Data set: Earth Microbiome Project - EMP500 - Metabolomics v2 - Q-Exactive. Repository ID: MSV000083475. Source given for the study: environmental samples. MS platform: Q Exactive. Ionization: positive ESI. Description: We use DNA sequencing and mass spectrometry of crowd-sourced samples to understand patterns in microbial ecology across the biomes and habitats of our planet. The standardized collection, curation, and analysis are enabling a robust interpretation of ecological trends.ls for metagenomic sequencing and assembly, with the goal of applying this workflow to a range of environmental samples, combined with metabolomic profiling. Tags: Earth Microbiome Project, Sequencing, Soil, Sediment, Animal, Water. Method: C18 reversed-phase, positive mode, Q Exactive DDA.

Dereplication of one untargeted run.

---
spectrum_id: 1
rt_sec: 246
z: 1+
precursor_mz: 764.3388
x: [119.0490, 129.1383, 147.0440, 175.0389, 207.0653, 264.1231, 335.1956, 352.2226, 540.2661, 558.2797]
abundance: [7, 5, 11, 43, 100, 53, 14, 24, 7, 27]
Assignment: Likely formula C40H49N3O12 ([M+H]+, ion C40H50N3O12+). Likely class: Cinnamic acids and derivatives. Confidence 0.94.
Assigned peaks: 558.2797: C29H40N3O8+ | 352.2226: C18H30N3O4+ | 335.1956: C18H27N2O4+ | 264.1231: C14H18NO4+ | 207.0653: C11H11O4+ | 175.0389: C10H7O3+ | 147.0440: C9H7O2+ | 129.1383: C7H17N2+ | 119.0490: C8H7O+
Chance of each structure for C40H49N3O12 [M+H]+: COc1cc(C=CC(=O)NCCCCN(CCCNC(=O)C=Cc2cc(OC)c(O)c(OC)c2)C(=O)C=Cc2cc(OC)c(O)c(OC)c2)cc(OC)c1O (in silico), p=19% | none of these, p=81%

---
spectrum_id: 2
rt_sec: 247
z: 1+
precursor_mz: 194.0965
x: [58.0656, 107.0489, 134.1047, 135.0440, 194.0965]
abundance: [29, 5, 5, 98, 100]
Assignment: Not annotated.

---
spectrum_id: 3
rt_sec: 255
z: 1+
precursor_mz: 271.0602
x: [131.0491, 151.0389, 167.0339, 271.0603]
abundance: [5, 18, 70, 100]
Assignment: Composition C15H11O5+; not identified further. Confidence 1.00.
Assigned peaks: 271.0603: C15H11O5+ (precursor) | 167.0339: C8H7O4+ | 151.0389: C8H7O3+ | 131.0491: C9H7O+

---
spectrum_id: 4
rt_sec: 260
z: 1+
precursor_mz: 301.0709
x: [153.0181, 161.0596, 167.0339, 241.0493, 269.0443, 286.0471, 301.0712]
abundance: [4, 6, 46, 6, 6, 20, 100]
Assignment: Composition C16H13O6+; not identified further. Confidence 1.00.
Assigned peaks: 301.0712: C16H13O6+ (precursor) | 286.0471: C15H10O6+• | 269.0443: C15H9O5+ (loss of CH4O) | 241.0493: C14H9O4+ (loss of C2H4O2) | 167.0339: C8H7O4+ | 161.0596: C10H9O2+ | 153.0181: C7H5O4+

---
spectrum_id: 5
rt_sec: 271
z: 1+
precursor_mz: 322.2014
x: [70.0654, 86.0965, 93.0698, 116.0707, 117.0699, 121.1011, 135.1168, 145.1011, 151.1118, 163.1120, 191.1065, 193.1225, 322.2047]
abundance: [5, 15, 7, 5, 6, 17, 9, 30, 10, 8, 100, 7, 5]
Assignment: Level 3: C18H27NO4 | [M+H]+ | CFA-L-isoleucine or isomer | CCC1C=C(C(=O)NC(C(=O)O)C(C)CC)C2CCC(=O)C2C1 Alternative with the same formula: CCC1CC2C(=O)CCC2C(C(=O)N=C(C(=O)O)C(C)CC)C1.
Assigned peaks: 322.2047: C18H28NO4+ (precursor) | 191.1065: C12H15O2+ | 163.1120: C11H15O+ | 145.1011: C11H13+ | 135.1168: C10H15+ | 121.1011: C9H13+ | 117.0699: C9H9+ | 93.0698: C7H9+ | 86.0965: C5H12N+

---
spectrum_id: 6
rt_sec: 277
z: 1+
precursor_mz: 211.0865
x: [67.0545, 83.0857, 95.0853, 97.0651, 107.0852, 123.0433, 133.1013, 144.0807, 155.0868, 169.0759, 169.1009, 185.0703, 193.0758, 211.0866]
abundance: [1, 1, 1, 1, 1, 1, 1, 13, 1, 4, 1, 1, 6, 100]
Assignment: Likely formula C13H10N2O ([M+H]+, ion C13H11N2O+). Confidence 0.94.
Assigned peaks: 211.0866: C13H11N2O+ (precursor) | 193.0758: C13H9N2+ (loss of H2O) | 185.0703: C11H9N2O+ (loss of C2H2) | 169.0759: C11H9N2+ (loss of C2H2O) | 144.0807: C10H10N+ (loss of C3HNO) | 67.0545: C5H7+
Chance of each structure for C13H10N2O [M+H]+: 1-acetyl beta carboline, CC(=O)c1nccc2c1[nH]c1ccccc12, p=14% | none of these, p=86%

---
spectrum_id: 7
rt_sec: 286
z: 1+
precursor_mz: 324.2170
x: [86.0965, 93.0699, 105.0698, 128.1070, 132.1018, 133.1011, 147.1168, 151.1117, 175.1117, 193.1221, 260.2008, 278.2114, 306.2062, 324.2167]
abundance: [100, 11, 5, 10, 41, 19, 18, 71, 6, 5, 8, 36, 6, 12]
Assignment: Putatively JA-L-Ile (C18H29NO4, [M+H]+): CCC=CCC1C(=O)CCC1CC(=O)NC(C(=O)O)C(C)CC No standard was run, so an isomer is possible.
Assigned peaks: 324.2167: C18H30NO4+ (precursor) | 306.2062: C18H28NO3+ (loss of H2O) | 278.2114: C17H28NO2+ (loss of CH2O2) | 260.2008: C17H26NO+ (loss of CH2O2 + H2O) | 193.1221: C12H17O2+ | 175.1117: C12H15O+ | 151.1117: C10H15O+ | 147.1168: C11H15+ | 133.1011: C10H13+ | 132.1018: C6H14NO2+ | 128.1070: C7H14NO+ | 105.0698: C8H9+ | 93.0699: C7H9+ | 86.0965: C5H12N+

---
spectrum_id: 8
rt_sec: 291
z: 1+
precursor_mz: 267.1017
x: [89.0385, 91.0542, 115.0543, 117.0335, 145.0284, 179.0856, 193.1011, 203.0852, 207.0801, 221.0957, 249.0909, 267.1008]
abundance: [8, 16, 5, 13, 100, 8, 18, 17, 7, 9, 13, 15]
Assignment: Composition C17H15O3+; not identified further. Confidence 0.99.
Assigned peaks: 267.1008: C17H15O3+ (precursor) | 249.0909: C17H13O2+ (loss of H2O) | 221.0957: C16H13O+ (loss of CH2O2) | 207.0801: C15H11O+ (loss of C2H4O2) | 203.0852: C16H11+ (loss of CH2O2 + H2O) | 193.1011: C15H13+ (loss of C2H2O3) | 179.0856: C14H11+ (loss of C3H4O3) | 145.0284: C9H5O2+ | 117.0335: C8H5O+ | 115.0543: C9H7+ | 91.0542: C7H7+ | 89.0385: C7H5+

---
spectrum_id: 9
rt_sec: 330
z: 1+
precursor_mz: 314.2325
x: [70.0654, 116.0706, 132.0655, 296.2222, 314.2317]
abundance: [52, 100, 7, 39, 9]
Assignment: Composition C17H32NO4+; not identified further. Confidence 1.00.
Assigned peaks: 314.2317: C17H32NO4+ (precursor) | 296.2222: C17H30NO3+ (loss of H2O) | 132.0655: C5H10NO3+ | 116.0706: C5H10NO2+ | 70.0654: C4H8N+

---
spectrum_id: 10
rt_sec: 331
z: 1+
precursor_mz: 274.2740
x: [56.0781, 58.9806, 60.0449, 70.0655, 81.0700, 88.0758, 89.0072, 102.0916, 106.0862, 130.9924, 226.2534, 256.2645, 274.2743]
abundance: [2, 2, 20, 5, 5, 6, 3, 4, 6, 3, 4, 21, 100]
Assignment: Composition C16H36NO2+; not identified further. Confidence 1.00.
Assigned peaks: 274.2743: C16H36NO2+ (precursor) | 256.2645: C16H34NO+ (loss of H2O) | 226.2534: C15H32N+ (loss of CH4O2) | 106.0862: C4H12NO2+ | 102.0916: C5H12NO+ | 88.0758: C4H10NO+ | 81.0700: C6H9+ | 70.0655: C4H8N+ | 60.0449: C2H6NO+
Chance of each structure for C16H32O2 [M+NH4]+: Palmitic acid, CCCCCCCCCCCCCCCC(=O)O, p=21% | none of these, p=79%

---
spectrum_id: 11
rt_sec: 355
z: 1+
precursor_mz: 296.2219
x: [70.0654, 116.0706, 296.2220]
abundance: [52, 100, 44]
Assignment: Composition C17H30NO3+; not identified further. Likely class: Carboxylic acids and derivatives. Confidence 0.99.
Assigned peaks: 296.2220: C17H30NO3+ (precursor) | 116.0706: C5H10NO2+ | 70.0654: C4H8N+

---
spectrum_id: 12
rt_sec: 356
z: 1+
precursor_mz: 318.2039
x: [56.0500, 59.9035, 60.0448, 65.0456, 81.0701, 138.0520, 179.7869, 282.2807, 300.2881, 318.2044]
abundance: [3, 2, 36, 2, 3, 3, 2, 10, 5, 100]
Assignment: Composition C17H29NNaO3+; not identified further. Another ion of the same compound would help confirm this. Confidence 0.97.
Assigned peaks: 318.2044: C17H29NNaO3+ (precursor) | 138.0520: C5H9NNaO2+ | 81.0701: C6H9+ | 60.0448: C2H6NO+ | 56.0500: C3H6N+

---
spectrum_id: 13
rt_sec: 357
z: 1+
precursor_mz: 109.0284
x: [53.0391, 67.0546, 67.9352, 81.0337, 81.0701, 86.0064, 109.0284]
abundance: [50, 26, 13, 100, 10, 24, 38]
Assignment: Composition C6H5O2+; not identified further. Confidence 0.98.
Assigned peaks: 109.0284: C6H5O2+ (precursor) | 81.0337: C5H5O+ (loss of CO) | 53.0391: C4H5+ (loss of C2O2)

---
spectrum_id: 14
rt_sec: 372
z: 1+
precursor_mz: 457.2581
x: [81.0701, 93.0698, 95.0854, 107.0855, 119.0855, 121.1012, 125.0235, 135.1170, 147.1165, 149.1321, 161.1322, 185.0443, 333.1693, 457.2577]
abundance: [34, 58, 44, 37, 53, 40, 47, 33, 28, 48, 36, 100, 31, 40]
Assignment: Composition C27H37O6+; not identified further. Confidence 0.98.
Assigned peaks: 457.2577: C27H37O6+ (precursor) | 333.1693: C19H25O5+ | 185.0443: C8H9O5+ | 161.1322: C12H17+ | 149.1321: C11H17+ | 147.1165: C11H15+ | 135.1170: C10H15+ | 125.0235: C6H5O3+ | 121.1012: C9H13+ | 119.0855: C9H11+ | 107.0855: C8H11+ | 95.0854: C7H11+ | 93.0698: C7H9+ | 81.0701: C6H9+

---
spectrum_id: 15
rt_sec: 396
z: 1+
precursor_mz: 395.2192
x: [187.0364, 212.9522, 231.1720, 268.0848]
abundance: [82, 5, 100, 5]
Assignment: Composition C23H32NaO4+; not identified further. Confidence 0.92.
Assigned peaks: 231.1720: C14H24NaO+ | 187.0364: C9H8NaO3+

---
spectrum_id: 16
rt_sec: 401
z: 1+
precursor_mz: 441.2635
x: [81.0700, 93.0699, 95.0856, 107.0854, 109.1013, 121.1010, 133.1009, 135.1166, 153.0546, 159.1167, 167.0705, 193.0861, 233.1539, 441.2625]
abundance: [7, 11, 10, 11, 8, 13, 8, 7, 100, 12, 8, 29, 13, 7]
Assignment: Composition C27H37O5+; not identified further. Confidence 0.99.
Assigned peaks: 441.2625: C27H37O5+ (precursor) | 233.1539: C15H21O2+ | 193.0861: C11H13O3+ | 167.0705: C9H11O3+ | 159.1167: C12H15+ | 153.0546: C8H9O3+ | 135.1166: C10H15+ | 133.1009: C10H13+ | 121.1010: C9H13+ | 109.1013: C8H13+ | 107.0854: C8H11+ | 95.0856: C7H11+ | 93.0699: C7H9+ | 81.0700: C6H9+

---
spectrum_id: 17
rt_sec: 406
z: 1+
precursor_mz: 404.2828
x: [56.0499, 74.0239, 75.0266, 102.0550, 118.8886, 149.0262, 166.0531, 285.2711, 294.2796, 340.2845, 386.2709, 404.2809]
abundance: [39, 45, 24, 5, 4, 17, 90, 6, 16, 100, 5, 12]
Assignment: Likely formula C21H41NO4S ([M+H]+, ion C21H42NO4S+). Confidence 1.00.
Assigned peaks: 404.2809: C21H42NO4S+ (precursor) | 340.2845: C20H38NO3+ (loss of CH4OS) | 294.2796: C19H36NO+ | 166.0531: C5H12NO3S+ | 149.0262: C5H9O3S+ | 102.0550: C4H8NO2+ | 75.0266: C3H7S+ | 74.0239: C2H4NO2+ | 56.0499: C3H6N+
Chance of each structure for C21H41NO4S [M+H]+: 2-(hexadecanoylamino)-4-methylsulfinylbutanoic acid, CCCCCCCCCCCCCCCC(=O)NC(CCS(C)=O)C(=O)O (in silico), p=16% | none of these, p=84%

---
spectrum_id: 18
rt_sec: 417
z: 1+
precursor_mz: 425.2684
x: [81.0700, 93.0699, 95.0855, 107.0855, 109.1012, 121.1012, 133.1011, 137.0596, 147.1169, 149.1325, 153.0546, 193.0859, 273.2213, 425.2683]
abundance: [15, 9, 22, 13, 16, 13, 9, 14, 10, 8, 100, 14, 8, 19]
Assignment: Composition C27H37O4+; not identified further. Confidence 0.99.
Assigned peaks: 425.2683: C27H37O4+ (precursor) | 273.2213: C19H29O+ | 193.0859: C11H13O3+ | 153.0546: C8H9O3+ | 149.1325: C11H17+ | 147.1169: C11H15+ | 137.0596: C8H9O2+ | 133.1011: C10H13+ | 121.1012: C9H13+ | 109.1012: C8H13+ | 107.0855: C8H11+ | 95.0855: C7H11+ | 93.0699: C7H9+ | 81.0700: C6H9+

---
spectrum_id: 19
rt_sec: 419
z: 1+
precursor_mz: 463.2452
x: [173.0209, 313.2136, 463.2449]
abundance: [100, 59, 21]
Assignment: Composition C27H36NaO5+; not identified further. Another ion of the same compound would help confirm this. Confidence 0.93.
Assigned peaks: 463.2449: C27H36NaO5+ (precursor) | 313.2136: C19H30NaO2+ | 173.0209: C8H6NaO3+

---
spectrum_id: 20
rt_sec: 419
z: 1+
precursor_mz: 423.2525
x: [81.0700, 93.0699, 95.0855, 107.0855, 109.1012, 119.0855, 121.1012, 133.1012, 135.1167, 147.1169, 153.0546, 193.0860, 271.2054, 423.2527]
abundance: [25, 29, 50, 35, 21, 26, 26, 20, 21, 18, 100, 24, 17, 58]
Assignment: Ion formula probably C27H35O4+. Confidence 0.70.
Assigned peaks: 423.2527: C27H35O4+ (precursor) | 271.2054: C19H27O+ | 193.0860: C11H13O3+ | 153.0546: C8H9O3+ | 147.1169: C11H15+ | 135.1167: C10H15+ | 133.1012: C10H13+ | 121.1012: C9H13+ | 119.0855: C9H11+ | 109.1012: C8H13+ | 107.0855: C8H11+ | 95.0855: C7H11+ | 93.0699: C7H9+ | 81.0700: C6H9+

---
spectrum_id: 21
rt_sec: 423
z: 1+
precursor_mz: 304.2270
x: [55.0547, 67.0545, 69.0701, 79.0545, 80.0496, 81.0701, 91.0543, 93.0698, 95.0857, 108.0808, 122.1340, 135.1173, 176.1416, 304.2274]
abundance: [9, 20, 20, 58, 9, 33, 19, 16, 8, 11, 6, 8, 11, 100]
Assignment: Composition C19H30NO2+; not identified further. Confidence 0.99.
Assigned peaks: 304.2274: C19H30NO2+ (precursor) | 135.1173: C10H15+ | 108.0808: C7H10N+ | 95.0857: C7H11+ | 93.0698: C7H9+ | 91.0543: C7H7+ | 81.0701: C6H9+ | 80.0496: C5H6N+ | 79.0545: C6H7+ | 69.0701: C5H9+ | 67.0545: C5H7+ | 55.0547: C4H7+

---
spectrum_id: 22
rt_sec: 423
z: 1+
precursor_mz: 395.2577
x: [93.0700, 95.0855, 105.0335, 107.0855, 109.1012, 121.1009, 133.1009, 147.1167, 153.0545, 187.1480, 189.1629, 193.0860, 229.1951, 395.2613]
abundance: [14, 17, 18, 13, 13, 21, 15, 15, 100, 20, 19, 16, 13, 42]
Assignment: Composition C26H35O3+; not identified further. Confidence 0.99.
Assigned peaks: 395.2613: C26H35O3+ (precursor) | 229.1951: C17H25+ | 193.0860: C11H13O3+ | 189.1629: C14H21+ | 187.1480: C14H19+ | 153.0545: C8H9O3+ | 147.1167: C11H15+ | 133.1009: C10H13+ | 121.1009: C9H13+ | 109.1012: C8H13+ | 107.0855: C8H11+ | 105.0335: C7H5O+ | 95.0855: C7H11+ | 93.0700: C7H9+

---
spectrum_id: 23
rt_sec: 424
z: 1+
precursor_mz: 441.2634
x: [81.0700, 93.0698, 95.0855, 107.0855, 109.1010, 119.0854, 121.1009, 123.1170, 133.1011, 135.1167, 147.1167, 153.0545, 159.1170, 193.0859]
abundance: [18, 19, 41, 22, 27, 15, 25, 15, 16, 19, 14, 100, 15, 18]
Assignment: Composition C27H37O5+; not identified further. Confidence 0.99.
Assigned peaks: 193.0859: C11H13O3+ | 159.1170: C12H15+ | 153.0545: C8H9O3+ | 147.1167: C11H15+ | 135.1167: C10H15+ | 133.1011: C10H13+ | 123.1170: C9H15+ | 121.1009: C9H13+ | 119.0854: C9H11+ | 109.1010: C8H13+ | 107.0855: C8H11+ | 95.0855: C7H11+ | 93.0698: C7H9+ | 81.0700: C6H9+

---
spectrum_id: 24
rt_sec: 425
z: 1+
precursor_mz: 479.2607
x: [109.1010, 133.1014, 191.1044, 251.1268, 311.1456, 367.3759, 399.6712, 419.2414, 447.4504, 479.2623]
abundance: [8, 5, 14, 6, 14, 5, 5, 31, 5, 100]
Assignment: Likely formula C24H40O8 ([M+Na]+, ion C24H40NaO8+). Confidence 0.95.
Assigned peaks: 479.2623: C24H40NaO8+ (precursor) | 419.2414: C22H36NaO6+ (loss of C2H4O2) | 311.1456: C14H24NaO6+ | 251.1268: C14H19O4+ | 191.1044: C10H16NaO2+ | 133.1014: C10H13+ | 109.1010: C8H13+

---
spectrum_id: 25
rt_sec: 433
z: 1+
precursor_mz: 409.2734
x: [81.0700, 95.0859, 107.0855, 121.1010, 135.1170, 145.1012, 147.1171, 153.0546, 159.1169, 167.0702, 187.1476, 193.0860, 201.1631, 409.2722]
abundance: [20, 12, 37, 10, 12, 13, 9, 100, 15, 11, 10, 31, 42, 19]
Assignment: Composition C27H37O3+; not identified further. Confidence 1.00.
Assigned peaks: 409.2722: C27H37O3+ (precursor) | 201.1631: C15H21+ | 193.0860: C11H13O3+ | 187.1476: C14H19+ | 167.0702: C9H11O3+ | 159.1169: C12H15+ | 153.0546: C8H9O3+ | 147.1171: C11H15+ | 145.1012: C11H13+ | 135.1170: C10H15+ | 121.1010: C9H13+ | 107.0855: C8H11+ | 95.0859: C7H11+ | 81.0700: C6H9+

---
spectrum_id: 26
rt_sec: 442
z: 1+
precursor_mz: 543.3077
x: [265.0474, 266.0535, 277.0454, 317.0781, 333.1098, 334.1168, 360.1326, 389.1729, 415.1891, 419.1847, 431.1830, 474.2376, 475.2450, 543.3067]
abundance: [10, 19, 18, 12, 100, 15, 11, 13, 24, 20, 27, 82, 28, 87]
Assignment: Unknown.

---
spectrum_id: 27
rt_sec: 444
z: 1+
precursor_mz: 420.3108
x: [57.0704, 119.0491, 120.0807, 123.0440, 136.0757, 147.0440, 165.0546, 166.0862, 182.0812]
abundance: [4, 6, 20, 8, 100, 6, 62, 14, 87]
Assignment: [M+H]+, C25H41NO4, CCCCCCCCCCCCCCCC(=O)NC(Cc1ccc(O)cc1)C(=O)O, Tyr-C16:0 [level 2] The spectrum does not place double bonds or branches.
Assigned peaks: 182.0812: C9H12NO3+ | 165.0546: C9H9O3+ | 147.0440: C9H7O2+ | 136.0757: C8H10NO+ | 123.0440: C7H7O2+ | 119.0491: C8H7O+ | 57.0704: C4H9+

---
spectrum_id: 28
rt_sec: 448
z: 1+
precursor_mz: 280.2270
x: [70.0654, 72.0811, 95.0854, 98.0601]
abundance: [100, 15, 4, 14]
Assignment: Composition C17H30NO2+; not identified further. Confidence 0.98.
Assigned peaks: 98.0601: C5H8NO+ | 95.0854: C7H11+ | 72.0811: C4H10N+ | 70.0654: C4H8N+
Chance of each structure for C17H31NO3 [M+H-H2O]+: 1-dodecanoylpyrrolidine-2-carboxylic acid, CCCCCCCCCCCC(=O)N1CCCC1C(=O)O, p=26% | none of these, p=74%

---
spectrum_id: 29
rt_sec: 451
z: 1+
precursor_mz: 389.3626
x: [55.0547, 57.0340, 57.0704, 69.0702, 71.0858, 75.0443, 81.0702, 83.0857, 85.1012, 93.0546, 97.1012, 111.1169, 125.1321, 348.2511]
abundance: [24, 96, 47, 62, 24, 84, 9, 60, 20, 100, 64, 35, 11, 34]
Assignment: Likely formula C23H48O4 ([M+H]+, ion C23H49O4+). Confidence 0.99.
Assigned peaks: 125.1321: C9H17+ | 111.1169: C8H15+ | 97.1012: C7H13+ | 93.0546: C3H9O3+ | 85.1012: C6H13+ | 83.0857: C6H11+ | 81.0702: C6H9+ | 75.0443: C3H7O2+ | 71.0858: C5H11+ | 69.0702: C5H9+ | 57.0704: C4H9+ | 57.0340: C3H5O+ | 55.0547: C4H7+
Chance of each structure for C23H48O4 [M+H]+: 1-O-(2R-hydroxy-eicosanyl)-glycerol, CCCCCCCCCCCCCCCCCCC(O)COCC(O)CO, p=18% | none of these, p=82%

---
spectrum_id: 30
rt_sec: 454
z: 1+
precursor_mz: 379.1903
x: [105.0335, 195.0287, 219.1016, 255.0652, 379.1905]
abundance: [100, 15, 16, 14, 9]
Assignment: Ion formula probably C24H27O4+. Confidence 0.87.
Assigned peaks: 379.1905: C24H27O4+ (precursor) | 255.0652: C15H11O4+ | 219.1016: C13H15O3+ | 105.0335: C7H5O+

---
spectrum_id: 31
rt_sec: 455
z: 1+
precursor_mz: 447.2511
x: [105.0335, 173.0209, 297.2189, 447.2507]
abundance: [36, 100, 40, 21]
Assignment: Composition C27H36NaO4+; not identified further. Another ion of the same compound would help confirm this. Confidence 0.97.
Assigned peaks: 447.2507: C27H36NaO4+ (precursor) | 297.2189: C19H30NaO+ | 173.0209: C8H6NaO3+ | 105.0335: C7H5O+

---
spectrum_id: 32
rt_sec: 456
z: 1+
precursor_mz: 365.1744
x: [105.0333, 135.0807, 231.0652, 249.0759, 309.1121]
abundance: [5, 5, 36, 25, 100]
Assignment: Likely formula C23H24O4 ([M+H]+, ion C23H25O4+). Confidence 0.94.
Assigned peaks: 309.1121: C19H17O4+ (loss of C4H8) | 231.0652: C13H11O4+ | 135.0807: C9H11O+ | 105.0333: C7H5O+
Chance of each structure for C23H24O4 [M+H]+: CC(C)=CCc1c(O)c(C(=O)c2ccccc2)c(O)c2c1OC(C)(C)C=C2, p=5% | CC(C)=CCc1c(O)c2c(c(C(=O)c3ccccc3)c1O)OC(C)(C)C=C2, p=5% | none of these, p=90%

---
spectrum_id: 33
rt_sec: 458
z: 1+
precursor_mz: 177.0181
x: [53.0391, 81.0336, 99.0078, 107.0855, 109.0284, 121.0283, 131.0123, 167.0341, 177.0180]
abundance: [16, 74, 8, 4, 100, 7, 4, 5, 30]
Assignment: Composition C9H5O4+; not identified further. Confidence 0.99.
Assigned peaks: 177.0180: C9H5O4+ (precursor) | 121.0283: C7H5O2+ (loss of C2O2)
